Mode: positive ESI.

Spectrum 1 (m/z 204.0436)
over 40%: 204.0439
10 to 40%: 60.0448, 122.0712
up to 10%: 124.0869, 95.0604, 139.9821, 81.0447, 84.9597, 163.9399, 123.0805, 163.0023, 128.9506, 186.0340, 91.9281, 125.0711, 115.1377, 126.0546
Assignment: Ion formula probably C6H10N3O3S+. Retention time: 145 s.
Peak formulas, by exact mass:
60.0448 C2H6NO+ loss of C4H4N2O2S
81.0447 C4H5N2+ loss of C2H5NO3S
95.0604 C5H7N2+ loss of CH3NO3S
122.0712 C6H8N3+ loss of H2O3S
124.0869 C6H10N3+ loss of SO3
125.0711 C6H9N2O+ loss of HNO2S
126.0546 C6H8NO2+ loss of H2N2OS
186.0340 C6H8N3O2S+ loss of H2O
204.0439 C6H10N3O3S+ precursor
